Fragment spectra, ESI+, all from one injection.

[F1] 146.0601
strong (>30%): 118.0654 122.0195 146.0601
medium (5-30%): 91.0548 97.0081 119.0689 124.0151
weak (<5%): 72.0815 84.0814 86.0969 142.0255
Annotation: Composition C9H8NO+; not identified further. Class: Indoles and derivatives. (p = 1.00). RT = 176 s.
Fragment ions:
  146.0601: C9H8NO+ (precursor)
  118.0654: C8H8N+ (CO lost)
  91.0548: C7H7+ (C2HNO lost)

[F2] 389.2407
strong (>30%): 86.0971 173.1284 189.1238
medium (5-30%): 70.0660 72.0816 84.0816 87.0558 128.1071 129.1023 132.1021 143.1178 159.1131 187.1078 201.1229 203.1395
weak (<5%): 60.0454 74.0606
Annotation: C17H33N4O6+; most likely C17H32N4O6 as [M+H]+. No structure assigned. (p = 0.97). RT = 145 s.
Fragment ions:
  203.1395: C9H19N2O3+ (C8H14N2O3 lost)
  201.1229: C9H17N2O3+ (C8H16N2O3 lost)
  189.1238: C8H17N2O3+
  187.1078: C8H15N2O3+
  173.1284: C8H17N2O2+
  159.1131: C7H15N2O2+
  143.1178: C7H15N2O+
  132.1021: C6H14NO2+
  129.1023: C6H13N2O+
  128.1071: C7H14NO+
  87.0558: C3H7N2O+
  86.0971: C5H12N+
  84.0816: C5H10N+
  74.0606: C3H8NO+
  72.0816: C4H10N+
  70.0660: C4H8N+

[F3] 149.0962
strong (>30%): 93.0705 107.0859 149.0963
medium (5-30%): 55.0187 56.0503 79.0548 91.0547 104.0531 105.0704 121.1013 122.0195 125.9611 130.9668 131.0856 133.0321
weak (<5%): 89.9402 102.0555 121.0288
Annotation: Composition C10H13O+; not identified further. (p = 1.00). RT = 151 s.
Candidates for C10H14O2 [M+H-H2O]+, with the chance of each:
  4-cyclohexa-1,5-dien-1-ylbutanoic acid, O=C(O)CCCC1=CCCC=C1: 0.04
  something else: 0.96
Fragment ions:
  149.0963: C10H13O+ (precursor)
  131.0856: C10H11+ (H2O lost)
  121.1013: C9H13+ (CO lost)
  107.0859: C8H11+ (C2H2O lost)
  105.0704: C8H9+ (C2H4O lost)
  93.0705: C7H9+ (C3H4O lost)
  91.0547: C7H7+ (C3H6O lost)
  79.0548: C6H7+ (C4H6O lost)
  55.0187: C3H3O+ (C7H10 lost)

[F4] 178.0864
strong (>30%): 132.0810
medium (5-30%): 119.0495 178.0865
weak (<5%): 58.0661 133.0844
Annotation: C10H12NO2+; most likely C10H11NO2 as [M+H]+. No structure assigned. (p = 0.98). RT = 156 s.
Candidates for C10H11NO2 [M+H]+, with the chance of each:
  1,2,3,4-tetrahydroquinoline-2-carboxylic acid, O=C(O)C1CCc2ccccc2N1: 0.44
  1,2,3,4-tetrahydroquinolin-2-yl formate, O=COC1CCc2ccccc2N1: 0.04
  something else: 0.52
Fragment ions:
  178.0865: C10H12NO2+ (precursor)
  132.0810: C9H10N+ (CH2O2 lost)
  119.0495: C8H7O+ (C2H5NO lost)

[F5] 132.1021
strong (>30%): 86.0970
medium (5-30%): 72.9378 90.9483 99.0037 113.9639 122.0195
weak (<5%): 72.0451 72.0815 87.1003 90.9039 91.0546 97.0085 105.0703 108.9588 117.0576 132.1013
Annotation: C6H14NO2+; most likely C6H13NO2 as [M+H]+. No structure assigned. Class: Carboxylic acids and derivatives. (p = 0.98). RT = 160 s.
Candidates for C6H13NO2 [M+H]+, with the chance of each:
  Leucine, CC(C)CC(N)C(=O)O: 0.29
  Isoleucine, CCC(C)C(N)C(=O)O: 0.12
  Norleucine, CCCCC(N)C(=O)O: 0.05
  something else: 0.54
Fragment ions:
  132.1013: C6H14NO2+ (precursor)
  86.0970: C5H12N+ (CH2O2 lost)

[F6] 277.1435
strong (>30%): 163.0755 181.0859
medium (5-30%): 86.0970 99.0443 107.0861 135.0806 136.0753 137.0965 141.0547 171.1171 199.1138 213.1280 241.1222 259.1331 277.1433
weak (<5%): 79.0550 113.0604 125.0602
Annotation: Composition C16H21O4+; not identified further. (p = 1.00). RT = 184 s.
Fragment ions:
  277.1433: C16H21O4+ (precursor)
  259.1331: C16H19O3+ (H2O lost)
  241.1222: C16H17O2+ (2 H2O lost)
  213.1280: C15H17O+ (CH2O2 + H2O lost)
  181.0859: C10H13O3+ (C6H8O lost)
  171.1171: C13H15+ (C3H6O4 lost)
  163.0755: C10H11O2+ (C6H10O2 lost)
  141.0547: C7H9O3+ (C9H12O lost)
  137.0965: C9H13O+ (C7H8O3 lost)
  135.0806: C9H11O+ (C7H10O3 lost)
  125.0602: C7H9O2+ (C9H12O2 lost)
  113.0604: C6H9O2+ (C10H12O2 lost)
  107.0861: C8H11+ (C8H10O4 lost)
  99.0443: C5H7O2+ (C11H14O2 lost)
  79.0550: C6H7+ (C10H14O4 lost)

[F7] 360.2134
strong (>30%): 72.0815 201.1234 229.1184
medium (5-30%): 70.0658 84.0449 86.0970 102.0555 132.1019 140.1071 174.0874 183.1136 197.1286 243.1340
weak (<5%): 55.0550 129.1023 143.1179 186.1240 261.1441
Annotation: C16H30N3O6+; most likely C16H29N3O6 as [M+H]+. No structure assigned. (p = 0.99). RT = 143 s.
Fragment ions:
  261.1441: C11H21N2O5+ (C5H9NO lost)
  243.1340: C11H19N2O4+ (C5H11NO2 lost)
  229.1184: C10H17N2O4+ (C6H13NO2 lost)
  201.1234: C9H17N2O3+ (C7H13NO3 lost)
  197.1286: C10H17N2O2+ (C6H13NO4 lost)
  186.1240: C8H16N3O2+ (C8H14O4 lost)
  183.1136: C9H15N2O2+ (C7H15NO4 lost)
  174.0874: C6H12N3O3+ (C10H18O3 lost)
  143.1179: C7H15N2O+
  140.1071: C8H14NO+
  132.1019: C6H14NO2+
  102.0555: C4H8NO2+
  86.0970: C5H12N+
  84.0449: C4H6NO+
  72.0815: C4H10N+
  70.0658: C4H8N+

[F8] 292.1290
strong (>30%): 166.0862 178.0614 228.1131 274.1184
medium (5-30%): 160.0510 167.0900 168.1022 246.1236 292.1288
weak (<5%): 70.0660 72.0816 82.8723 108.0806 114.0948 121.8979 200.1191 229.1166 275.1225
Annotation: C14H18N3O4+; most likely C14H17N3O4 as [M+H]+. No structure assigned. (p = 0.90). RT = 180 s.
Fragment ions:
  292.1288: C14H18N3O4+ (precursor)
  274.1184: C14H16N3O3+ (H2O lost)
  246.1236: C13H16N3O2+ (CH2O2 lost)
  228.1131: C13H14N3O+ (CH2O2 + H2O lost)
  178.0614: C8H8N3O2+ (C6H10O2 lost)
  168.1022: C9H14NO2+ (C5H4N2O2 lost)
  166.0862: C9H12NO2+ (C5H6N2O2 lost)
  160.0510: C8H6N3O+ (C6H12O3 lost)
  72.0816: C4H10N+

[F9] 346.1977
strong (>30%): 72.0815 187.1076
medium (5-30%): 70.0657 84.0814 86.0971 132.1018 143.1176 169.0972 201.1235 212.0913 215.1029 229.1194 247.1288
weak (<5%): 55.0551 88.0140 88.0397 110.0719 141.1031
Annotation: C15H28N3O6+; most likely C15H27N3O6 as [M+H]+. No structure assigned. (p = 0.99). RT = 135 s.
Candidates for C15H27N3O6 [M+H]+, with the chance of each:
  Val-Asp-Ile, CCC(C)C(NC(=O)C(CC(=O)O)NC(=O)C(N)C(C)C)C(=O)O: 0.09
  Val-Asp-Leu, CC(C)CC(NC(=O)C(CC(=O)O)NC(=O)C(N)C(C)C)C(=O)O: 0.07
  something else: 0.84
Fragment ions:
  247.1288: C10H19N2O5+ (C5H9NO lost)
  229.1194: C10H17N2O4+ (C5H11NO2 lost)
  215.1029: C9H15N2O4+ (C6H13NO2 lost)
  212.0913: C10H14NO4+ (C5H14N2O2 lost)
  201.1235: C9H17N2O3+ (C6H11NO3 lost)
  187.1076: C8H15N2O3+ (C7H13NO3 lost)
  169.0972: C8H13N2O2+ (C7H15NO4 lost)
  143.1176: C7H15N2O+
  132.1018: C6H14NO2+
  110.0719: C5H8N3+
  86.0971: C5H12N+
  84.0814: C5H10N+
  72.0815: C4H10N+
  70.0657: C4H8N+
  55.0551: C4H7+

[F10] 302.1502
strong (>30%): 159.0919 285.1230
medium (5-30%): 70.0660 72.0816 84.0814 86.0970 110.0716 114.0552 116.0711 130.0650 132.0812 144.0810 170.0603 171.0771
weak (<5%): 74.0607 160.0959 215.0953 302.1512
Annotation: [M+H]+ of C16H19N3O3: trp-pro, NC(Cc1c[nH]c2ccccc12)C(=O)N1CCCC1C(=O)O, or an isomer much like it. Class: Carboxylic acids and derivatives. (p = 0.92). RT = 148 s.
Candidates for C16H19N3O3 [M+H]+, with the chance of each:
  trp-pro, NC(Cc1c[nH]c2ccccc12)C(=O)N1CCCC1C(=O)O: 0.92
  something else: 0.08
Fragment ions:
  302.1512: C16H20N3O3+ (precursor)
  285.1230: C16H17N2O3+ (NH3 lost)
  171.0771: C7H11N2O3+ (C9H9N lost)
  170.0603: C11H8NO+ (C5H12N2O2 lost)
  159.0919: C10H11N2+ (C6H9NO3 lost)
  144.0810: C10H10N+ (C6H10N2O3 lost)
  132.0812: C9H10N+ (C7H10N2O3 lost)
  130.0650: C9H8N+ (C7H12N2O3 lost)
  116.0711: C5H10NO2+ (C11H10N2O lost)
  114.0552: C5H8NO2+ (C11H12N2O lost)
  110.0716: C5H8N3+ (C11H12O3 lost)
  86.0970: C5H12N+
  84.0814: C5H10N+
  74.0607: C3H8NO+
  72.0816: C4H10N+
  70.0660: C4H8N+

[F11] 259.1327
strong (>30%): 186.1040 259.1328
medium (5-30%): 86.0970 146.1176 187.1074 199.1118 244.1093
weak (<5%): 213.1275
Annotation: The ion is best explained as C16H19O3+. RT = 183 s.
Fragment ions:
  259.1328: C16H19O3+ (precursor)
  244.1093: C15H16O3+•
  199.1118: C14H15O+ (C2H4O2 lost)
  186.1040: C13H14O+•

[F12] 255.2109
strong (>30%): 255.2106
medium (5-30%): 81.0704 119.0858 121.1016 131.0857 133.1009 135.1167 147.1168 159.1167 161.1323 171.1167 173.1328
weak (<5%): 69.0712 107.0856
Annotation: Composition C19H27+; not identified further. (p = 1.00). RT = 175 s.
Candidates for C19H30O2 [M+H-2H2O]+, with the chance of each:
  Androsterone, CC12CCC3C(CCC4CC(O)CCC43C)C1CCC2=O: 0.28
  CC12C=CCC1C1C(O)CC3CC(O)CCC3(C)C1CC2: 0.10
  something else: 0.62
Fragment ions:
  255.2106: C19H27+ (precursor)
  173.1328: C13H17+ (C6H10 lost)
  171.1167: C13H15+ (C6H12 lost)
  161.1323: C12H17+ (C7H10 lost)
  159.1167: C12H15+ (C7H12 lost)
  147.1168: C11H15+ (C8H12 lost)
  135.1167: C10H15+ (C9H12 lost)
  133.1009: C10H13+ (C9H14 lost)
  131.0857: C10H11+ (C9H16 lost)
  121.1016: C9H13+ (C10H14 lost)
  119.0858: C9H11+ (C10H16 lost)
  107.0856: C8H11+ (C11H16 lost)
  81.0704: C6H9+ (C13H18 lost)

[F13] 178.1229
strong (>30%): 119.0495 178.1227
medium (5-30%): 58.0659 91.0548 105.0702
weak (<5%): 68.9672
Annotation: Composition C11H16NO+; not identified further. (p = 1.00). RT = 136 s.
Candidates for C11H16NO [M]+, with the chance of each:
  (3-formylphenyl)methyl-trimethylazanium, C[N+](C)(C)Cc1cccc(C=O)c1: 0.34
  (2-formylphenyl)methyl-trimethylazanium, C[N+](C)(C)Cc1ccccc1C=O: 0.27
  trimethyl(phenacyl)azanium, C[N+](C)(C)CC(=O)c1ccccc1: 0.16
  (4-formylphenyl)methyl-trimethylazanium, C[N+](C)(C)Cc1ccc(C=O)cc1: 0.04
  something else: 0.19
Fragment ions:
  178.1227: C11H16NO+ (precursor)
  119.0495: C8H7O+ (C3H9N lost)
  105.0702: C8H9+ (C3H7NO lost)
  91.0548: C7H7+ (C4H9NO lost)
  58.0659: C3H8N+ (C8H8O lost)

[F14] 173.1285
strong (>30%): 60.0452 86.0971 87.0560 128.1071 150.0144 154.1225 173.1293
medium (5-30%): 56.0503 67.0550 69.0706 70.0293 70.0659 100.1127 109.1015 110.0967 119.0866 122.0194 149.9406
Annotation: Composition C8H17N2O2+; not identified further. (p = 0.99). RT = 157 s.
Fragment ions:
  173.1293: C8H17N2O2+ (precursor)
  128.1071: C7H14NO+ (CH3NO lost)
  110.0967: C7H12N+ (CH5NO2 lost)
  100.1127: C6H14N+ (C2H3NO2 lost)
  87.0560: C3H7N2O+ (C5H10O lost)
  86.0971: C5H12N+ (C3H5NO2 lost)
  70.0659: C4H8N+ (C4H9NO2 lost)
  70.0293: C3H4NO+ (C5H13NO lost)
  69.0706: C5H9+ (C3H8N2O2 lost)
  67.0550: C5H7+ (C3H10N2O2 lost)
  60.0452: C2H6NO+ (C6H11NO lost)
  56.0503: C3H6N+ (C5H11NO2 lost)

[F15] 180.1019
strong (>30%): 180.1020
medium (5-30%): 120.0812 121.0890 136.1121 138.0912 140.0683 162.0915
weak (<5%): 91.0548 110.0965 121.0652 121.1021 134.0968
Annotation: Composition C10H14NO2+; not identified further. (p = 0.99). RT = 186 s.
Fragment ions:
  180.1020: C10H14NO2+ (precursor)
  162.0915: C10H12NO+ (H2O lost)
  138.0912: C8H12NO+ (C2H2O lost)
  136.1121: C9H14N+ (CO2 lost)
  134.0968: C9H12N+ (CH2O2 lost)
  121.1021: C9H13+ (CHNO2 lost)
  121.0890: C8H11N+•
  121.0652: C8H9O+ (C2H5NO lost)
  120.0812: C8H10N+ (C2H4O2 lost)
  110.0965: C7H12N+ (C3H2O2 lost)
  91.0548: C7H7+ (C3H7NO2 lost)

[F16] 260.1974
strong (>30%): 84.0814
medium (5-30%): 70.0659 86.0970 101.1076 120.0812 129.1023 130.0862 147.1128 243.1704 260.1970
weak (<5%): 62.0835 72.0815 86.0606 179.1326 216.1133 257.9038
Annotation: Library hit: H-Lys-Leu-OH; C12H25N3O3; [M+H]+; CC(C)CC(NC(=O)C(N)CCCCN)C(=O)O. Could also be Lysyl-Isoleucine (CCC(C)C(NC(=O)C(N)CCCCN)C(=O)O). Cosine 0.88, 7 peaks. RT = 136 s.
Fragment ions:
  260.1970: C12H26N3O3+ (precursor)
  243.1704: C12H23N2O3+ (NH3 lost)
  147.1128: C6H15N2O2+ (C6H11NO lost)
  130.0862: C6H12NO2+ (C6H14N2O lost)
  129.1023: C6H13N2O+ (C6H13NO2 lost)
  101.1076: C5H13N2+ (C7H13NO3 lost)
  86.0970: C5H12N+ (C7H14N2O3 lost)
  84.0814: C5H10N+ (C7H16N2O3 lost)

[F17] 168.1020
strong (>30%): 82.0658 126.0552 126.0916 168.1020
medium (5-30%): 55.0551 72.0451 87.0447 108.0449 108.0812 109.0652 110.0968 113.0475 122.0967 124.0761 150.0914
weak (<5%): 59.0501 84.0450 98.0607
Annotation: Composition C9H14NO2+; not identified further. (p = 0.92). RT = 158 s.
Fragment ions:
  168.1020: C9H14NO2+ (precursor)
  150.0914: C9H12NO+ (H2O lost)
  126.0916: C7H12NO+ (C2H2O lost)
  126.0552: C6H8NO2+ (C3H6 lost)
  124.0761: C7H10NO+ (C2H4O lost)
  122.0967: C8H12N+ (CH2O2 lost)
  110.0968: C7H12N+ (C2H2O2 lost)
  109.0652: C7H9O+ (C2H5NO lost)
  108.0812: C7H10N+ (C2H4O2 lost)
  108.0449: C6H6NO+ (C3H8O lost)
  98.0607: C5H8NO+ (C4H6O lost)
  87.0447: C4H7O2+ (C5H7N lost)
  84.0450: C4H6NO+ (C5H8O lost)
  82.0658: C5H8N+ (C4H6O2 lost)
  72.0451: C3H6NO+ (C6H8O lost)
  59.0501: C3H7O+ (C6H7NO lost)
  55.0551: C4H7+ (C5H7NO2 lost)

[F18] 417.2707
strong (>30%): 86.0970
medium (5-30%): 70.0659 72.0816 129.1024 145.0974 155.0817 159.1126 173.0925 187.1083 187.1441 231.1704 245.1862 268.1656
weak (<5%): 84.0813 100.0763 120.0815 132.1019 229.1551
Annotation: C19H37N4O6+; most likely C19H36N4O6 as [M+H]+. No structure assigned. (p = 0.97). RT = 164 s.
Candidates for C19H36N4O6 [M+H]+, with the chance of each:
  CCC(C)C(NC(=O)C(CC(C)C)NC(=O)C(NC(=O)C(C)N)C(C)O)C(=O)O (in silico): 0.07
  CCC(C)C(NC(=O)C(NC(=O)C(C)N)C(C)O)C(=O)NC(CC(C)C)C(=O)O (in silico): 0.04
  CCC(C)C(NC(=O)C(NC(=O)C(NC(=O)C(C)N)C(C)O)C(C)CC)C(=O)O (in silico): 0.03
  something else: 0.86
Fragment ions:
  268.1656: C13H22N3O3+ (C6H15NO3 lost)
  245.1862: C12H25N2O3+ (C7H12N2O3 lost)
  231.1704: C11H23N2O3+ (C8H14N2O3 lost)
  229.1551: C11H21N2O3+ (C8H16N2O3 lost)
  187.1441: C9H19N2O2+
  187.1083: C8H15N2O3+
  173.0925: C7H13N2O3+
  159.1126: C7H15N2O2+
  155.0817: C7H11N2O2+
  145.0974: C6H13N2O2+
  129.1024: C6H13N2O+
  100.0763: C5H10NO+
  86.0970: C5H12N+
  72.0816: C4H10N+
  70.0659: C4H8N+

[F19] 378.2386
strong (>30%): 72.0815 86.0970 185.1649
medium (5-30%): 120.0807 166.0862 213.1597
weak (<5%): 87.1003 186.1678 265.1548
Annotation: C20H32N3O4+; most likely C20H31N3O4 as [M+H]+. No structure assigned. (p = 1.00). RT = 183 s.
Candidates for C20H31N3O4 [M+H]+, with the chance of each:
  Ile-Val-Phe, CCC(C)C(N)C(=O)NC(C(=O)NC(Cc1ccccc1)C(=O)O)C(C)C: 0.44
  Leu-Val-Phe, CC(C)CC(N)C(=O)NC(C(=O)NC(Cc1ccccc1)C(=O)O)C(C)C: 0.04
  Val-Ile-Phe, CCC(C)C(NC(=O)C(N)C(C)C)C(=O)NC(Cc1ccccc1)C(=O)O: 0.03
  something else: 0.49
Fragment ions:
  213.1597: C11H21N2O2+ (C9H11NO2 lost)
  185.1649: C10H21N2O+ (C10H11NO3 lost)
  166.0862: C9H12NO2+
  120.0807: C8H10N+
  86.0970: C5H12N+
  72.0815: C4H10N+

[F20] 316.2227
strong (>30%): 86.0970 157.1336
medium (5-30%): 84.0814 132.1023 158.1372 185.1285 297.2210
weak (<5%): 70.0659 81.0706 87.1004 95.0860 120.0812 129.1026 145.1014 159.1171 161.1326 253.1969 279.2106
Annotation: C15H30N3O4+; most likely C15H29N3O4 as [M+H]+. No structure assigned. (p = 0.98). RT = 159 s.
Candidates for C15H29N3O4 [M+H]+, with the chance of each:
  Ala-Ile-Ile, CCC(C)C(NC(=O)C(NC(=O)C(C)N)C(C)CC)C(=O)O: 0.08
  Ala-Ile-Leu, CCC(C)C(NC(=O)C(C)N)C(=O)NC(CC(C)C)C(=O)O: 0.06
  Ala-Leu-Ile, CCC(C)C(NC(=O)C(CC(C)C)NC(=O)C(C)N)C(=O)O: 0.05
  Ala-Leu-Leu, CC(C)CC(NC(=O)C(CC(C)C)NC(=O)C(C)N)C(=O)O: 0.03
  something else: 0.78
Fragment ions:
  185.1285: C9H17N2O2+ (C6H13NO2 lost)
  157.1336: C8H17N2O+ (C7H13NO3 lost)
  132.1023: C6H14NO2+ (C9H16N2O2 lost)
  95.0860: C7H11+
  86.0970: C5H12N+
  84.0814: C5H10N+

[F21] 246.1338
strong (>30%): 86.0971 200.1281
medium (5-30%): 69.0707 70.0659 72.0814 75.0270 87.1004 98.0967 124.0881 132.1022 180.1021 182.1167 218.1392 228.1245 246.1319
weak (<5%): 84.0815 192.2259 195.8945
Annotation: Composition C11H20NO5+; not identified further. (p = 0.99). RT = 155 s.
Fragment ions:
  246.1319: C11H20NO5+ (precursor)
  218.1392: C10H20NO4+ (CO lost)
  200.1281: C10H18NO3+ (CH2O2 lost)
  180.1021: C10H14NO2+ (CH6O3 lost)
  132.1022: C6H14NO2+ (C5H6O3 lost)
  98.0967: C6H12N+ (C5H8O5 lost)
  86.0971: C5H12N+ (C6H8O5 lost)
  84.0815: C5H10N+ (C6H10O5 lost)
  72.0814: C4H10N+ (C7H10O5 lost)
  70.0659: C4H8N+ (C7H12O5 lost)
  69.0707: C5H9+ (C6H11NO5 lost)

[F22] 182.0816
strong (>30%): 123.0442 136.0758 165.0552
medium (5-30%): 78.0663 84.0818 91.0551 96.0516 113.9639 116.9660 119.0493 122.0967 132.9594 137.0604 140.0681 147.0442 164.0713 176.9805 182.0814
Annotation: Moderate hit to Tyrosine, NC(Cc1ccc(O)cc1)C(=O)O; C9H11NO3 as [M+H]+. The formula is firmer than the structure. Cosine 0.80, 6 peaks. RT = 149 s.
Fragment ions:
  182.0814: C9H12NO3+ (precursor)
  165.0552: C9H9O3+ (NH3 lost)
  147.0442: C9H7O2+ (H2O + NH3 lost)
  137.0604: C8H9O2+ (CH3NO lost)
  136.0758: C8H10NO+ (CH2O2 lost)
  123.0442: C7H7O2+ (C2H5NO lost)
  119.0493: C8H7O+ (CH5NO2 lost)
  91.0551: C7H7+ (C2H5NO3 lost)

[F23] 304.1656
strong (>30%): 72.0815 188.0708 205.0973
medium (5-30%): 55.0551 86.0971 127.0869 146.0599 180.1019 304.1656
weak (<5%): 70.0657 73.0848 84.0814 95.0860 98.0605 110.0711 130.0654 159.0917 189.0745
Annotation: [M+H]+ of Val-trp (C16H21N3O3); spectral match. CC(C)C(N)C(=O)NC(Cc1c[nH]c2ccccc12)C(=O)O. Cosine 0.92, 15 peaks. RT = 170 s.
Fragment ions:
  304.1656: C16H22N3O3+ (precursor)
  205.0973: C11H13N2O2+ (C5H9NO lost)
  188.0708: C11H10NO2+ (C5H12N2O lost)
  180.1019: C10H14NO2+ (C6H8N2O lost)
  159.0917: C10H11N2+ tryptophan immonium
  146.0599: C9H8NO+ (C7H14N2O2 lost)
  130.0654: C9H8N+ indolylmethyl (quinolinium)
  127.0869: C6H11N2O+ (C10H11NO2 lost)
  110.0711: C5H8N3+ (C11H14O3 lost)
  86.0971: C5H12N+
  84.0814: C5H10N+
  72.0815: C4H10N+ valine immonium
  70.0657: C4H8N+
  55.0551: C4H7+

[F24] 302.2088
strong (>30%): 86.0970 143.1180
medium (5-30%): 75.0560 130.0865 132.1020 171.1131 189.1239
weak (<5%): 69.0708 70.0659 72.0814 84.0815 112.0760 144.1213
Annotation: C14H28N3O4+; most likely C14H27N3O4 as [M+H]+. No structure assigned. (p = 0.99). RT = 159 s.
Candidates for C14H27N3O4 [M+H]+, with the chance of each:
  Gly-Ile-Ile, CCC(C)C(NC(=O)C(NC(=O)CN)C(C)CC)C(=O)O: 0.17
  Gly-Leu-Ile, CCC(C)C(NC(=O)C(CC(C)C)NC(=O)CN)C(=O)O: 0.05
  Gly-Ile-Leu, CCC(C)C(NC(=O)CN)C(=O)NC(CC(C)C)C(=O)O: 0.04
  something else: 0.74
Fragment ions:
  189.1239: C8H17N2O3+ (C6H11NO lost)
  171.1131: C8H15N2O2+ (C6H13NO2 lost)
  143.1180: C7H15N2O+ (C7H13NO3 lost)
  132.1020: C6H14NO2+ (C8H14N2O2 lost)
  130.0865: C6H12NO2+ (C8H16N2O2 lost)
  86.0970: C5H12N+
  75.0560: C2H7N2O+
  70.0659: C4H8N+
  69.0708: C5H9+

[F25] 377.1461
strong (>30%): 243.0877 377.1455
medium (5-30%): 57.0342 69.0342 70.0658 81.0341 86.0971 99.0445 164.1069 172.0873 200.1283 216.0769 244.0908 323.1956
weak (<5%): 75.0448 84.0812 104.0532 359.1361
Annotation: Tentative: Riboflavin (C17H20N4O6, [M+H]+), Cc1cc2nc3c(O)nc(=O)nc-3n(CC(O)C(O)C(O)CO)c2cc1C, or a close isomer. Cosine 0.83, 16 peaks. RT = 147 s.
Fragment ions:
  377.1455: C17H21N4O6+ (precursor)
  359.1361: C17H19N4O5+ (H2O lost)
  216.0769: C11H10N3O2+ (C6H11NO4 lost)
  172.0873: C10H10N3+
  99.0445: C5H7O2+
  81.0341: C5H5O+
  75.0448: C3H7O2+
  69.0342: C4H5O+
  57.0342: C3H5O+

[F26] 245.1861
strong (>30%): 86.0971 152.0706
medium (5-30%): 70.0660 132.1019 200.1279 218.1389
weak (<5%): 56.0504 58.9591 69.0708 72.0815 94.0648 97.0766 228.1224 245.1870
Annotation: C12H25N2O3+; most likely C12H24N2O3 as [M+H]+. No structure assigned. (p = 0.94). RT = 156 s.
Candidates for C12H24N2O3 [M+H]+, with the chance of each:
  Isoleucylisoleucine, CCC(C)C(N)C(=O)NC(C(=O)O)C(C)CC: 0.06
  Leucylleucine, CC(C)CC(N)C(=O)NC(CC(C)C)C(=O)O: 0.05
  H-Leu-Ile-OH, CCC(C)C(NC(=O)C(N)CC(C)C)C(=O)O: 0.05
  H-Ile-Leu-OH, CCC(C)C(N)C(=O)NC(CC(C)C)C(=O)O: 0.04
  something else: 0.80
Fragment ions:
  245.1870: C12H25N2O3+ (precursor)
  200.1279: C10H18NO3+ (C2H7N lost)
  132.1019: C6H14NO2+ (C6H11NO lost)
  86.0971: C5H12N+ (C7H13NO3 lost)
  72.0815: C4H10N+ (C8H15NO3 lost)
  70.0660: C4H8N+ (C8H17NO3 lost)

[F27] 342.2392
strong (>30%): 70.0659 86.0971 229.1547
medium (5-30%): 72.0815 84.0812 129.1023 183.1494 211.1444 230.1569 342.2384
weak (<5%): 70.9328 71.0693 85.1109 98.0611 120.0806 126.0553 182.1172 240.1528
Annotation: [M+H]+, C17H31N3O4, C1CCC(C(=O)NC(C(=O)O)C(C)CC)N1C(=O)C(N)C(C)CC, diprotin A [level 2] A positional isomer or stereoisomer could give the same spectrum. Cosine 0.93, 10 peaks. RT = 162 s.
Fragment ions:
  342.2384: C17H32N3O4+ (precursor)
  229.1547: C11H21N2O3+ (C6H11NO lost)
  211.1444: C11H19N2O2+ (C6H13NO2 lost)
  183.1494: C10H19N2O+ (C7H13NO3 lost)
  129.1023: C6H13N2O+
  126.0553: C6H8NO2+
  98.0611: C5H8NO+
  86.0971: C5H12N+
  84.0812: C5H10N+
  72.0815: C4H10N+
  70.0659: C4H8N+

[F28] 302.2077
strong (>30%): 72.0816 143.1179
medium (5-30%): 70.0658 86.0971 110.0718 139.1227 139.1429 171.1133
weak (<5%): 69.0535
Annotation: C14H28N3O4+; most likely C14H27N3O4 as [M+H]+. No structure assigned. (p = 0.97). RT = 123 s.
Candidates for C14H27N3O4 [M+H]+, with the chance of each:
  Ala-Val-Ile, CCC(C)C(NC(=O)C(NC(=O)C(C)N)C(C)C)C(=O)O: 0.17
  Ala-Val-Leu, CC(C)CC(NC(=O)C(NC(=O)C(C)N)C(C)C)C(=O)O: 0.12
  something else: 0.71
Fragment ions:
  171.1133: C8H15N2O2+ (C6H13NO2 lost)
  143.1179: C7H15N2O+ (C7H13NO3 lost)
  139.1227: C8H15N2+ (C6H13NO4 lost)
  110.0718: C5H8N3+ (C9H20O4 lost)
  86.0971: C5H12N+
  72.0816: C4H10N+
  70.0658: C4H8N+

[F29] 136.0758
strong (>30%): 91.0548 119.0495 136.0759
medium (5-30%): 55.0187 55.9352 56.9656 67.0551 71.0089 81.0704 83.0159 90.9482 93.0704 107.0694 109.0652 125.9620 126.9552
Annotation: Composition C8H10NO+; not identified further. Possibly formed in the source. (p = 1.00). RT = 141 s.
Fragment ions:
  136.0759: C8H10NO+ (precursor)
  119.0495: C8H7O+ (NH3 lost)
  109.0652: C7H9O+ (HCN lost)
  93.0704: C7H9+ (HNCO lost)
  91.0548: C7H7+ (CH3NO lost)
  81.0704: C6H9+ (C2HNO lost)
  67.0551: C5H7+ (C3H3NO lost)
  55.0187: C3H3O+ (C5H7N lost)

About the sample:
Source: Rattus norvegicus
Instrument: Q Exactive
Sleep: ad libitum
Latitude and longitude as deposited: 42.06 N, 87.67 W
Extract: methanol-water methanol-water (1:1)
Time: time point 4
Method: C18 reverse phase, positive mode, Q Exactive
Strain: Sprague Dawley
Material: feces
Treatment: prebiotic diet (GOS and polydextrose)
Data set: ONR Primary - Stool and Plasma
Repository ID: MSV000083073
